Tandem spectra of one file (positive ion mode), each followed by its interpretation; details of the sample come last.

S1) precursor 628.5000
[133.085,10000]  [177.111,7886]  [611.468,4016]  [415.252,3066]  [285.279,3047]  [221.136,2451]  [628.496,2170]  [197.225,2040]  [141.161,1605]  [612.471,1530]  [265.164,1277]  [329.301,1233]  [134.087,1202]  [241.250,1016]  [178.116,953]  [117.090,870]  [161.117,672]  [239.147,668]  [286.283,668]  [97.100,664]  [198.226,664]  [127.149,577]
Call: Likely formula C32H66O10 ([M+NH4]+, ion C32H70NO10+). Class: Organooxygen compounds. RT 569 s.
Ranked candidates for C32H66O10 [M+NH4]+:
CCCCCCCCCCCCCCOCCOCCOCCOCCOCCOCCOCCOCCOCCO 49%
none of these 51%
Annotated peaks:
628.496 = C32H70NO10+ precursor
611.468 = C32H67O10+
415.252 = C18H39O10+
329.301 = C20H41O3+
285.279 = C18H37O2+
265.164 = C12H25O6+
241.250 = C16H33O+
239.147 = C10H23O6+
197.225 = C14H29+
161.117 = C8H17O3+
127.149 = C9H19+
117.090 = C6H13O2+
97.100 = C7H13+

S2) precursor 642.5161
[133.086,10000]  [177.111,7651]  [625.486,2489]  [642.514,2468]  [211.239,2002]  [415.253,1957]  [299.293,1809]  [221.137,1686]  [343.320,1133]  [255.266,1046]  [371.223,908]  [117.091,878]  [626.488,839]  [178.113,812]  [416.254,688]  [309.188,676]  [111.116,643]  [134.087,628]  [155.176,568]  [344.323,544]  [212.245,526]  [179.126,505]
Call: Likely formula C33H68O10 ([M+NH4]+, ion C33H72NO10+). Class: Organooxygen compounds. RT 596 s.
Ranked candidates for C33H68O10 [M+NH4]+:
CCCCCCCCCCCCCCCOCCOCCOCCOCCOCCOCCOCCOCCOCCO 45%
none of these 55%
Annotated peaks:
642.514 = C33H72NO10+ precursor
625.486 = C33H69O10+
415.253 = C18H39O10+
371.223 = C16H35O9+
343.320 = C21H43O3+
299.293 = C19H39O2+
255.266 = C17H35O+
221.137 = C10H21O5+
179.126 = C8H19O4+
117.091 = C6H13O2+
111.116 = C8H15+

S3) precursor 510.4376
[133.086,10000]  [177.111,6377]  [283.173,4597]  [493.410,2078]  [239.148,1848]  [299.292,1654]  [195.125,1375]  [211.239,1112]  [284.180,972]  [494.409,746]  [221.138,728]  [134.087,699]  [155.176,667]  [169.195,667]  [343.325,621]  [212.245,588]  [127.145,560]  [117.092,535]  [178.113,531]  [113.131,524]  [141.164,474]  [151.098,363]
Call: Likely formula C27H56O7 ([M+NH4]+, ion C27H60NO7+). Class: Organooxygen compounds. RT 603 s.
Ranked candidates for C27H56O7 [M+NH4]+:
CCCCCCCCCCCCCCCOCCOCCOCCOCCOCCOCCO 45%
none of these 55%
Annotated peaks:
494.409 = C26H56NO7+
493.410 = C27H57O7+
283.173 = C12H27O7+
239.148 = C10H23O6+
211.239 = C15H31+
169.195 = C12H25+
141.164 = C10H21+
117.092 = C6H13O2+
113.131 = C8H17+

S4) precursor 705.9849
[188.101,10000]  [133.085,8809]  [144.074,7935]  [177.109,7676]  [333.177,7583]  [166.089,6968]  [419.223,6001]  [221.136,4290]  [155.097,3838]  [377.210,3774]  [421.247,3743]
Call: Formula C18H21BrF3N5O14 ([M+K]+), rings plus double bonds: 9. No structure assigned. RT 640 s.
Annotated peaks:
155.097 = C8H12FN2+
144.074 = C3H9F3N3+

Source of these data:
Species named by the depositors: Homo sapiens
Mass spectrometer: maXis
Sample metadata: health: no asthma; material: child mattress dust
Data set: Mattress Dust
MassIVE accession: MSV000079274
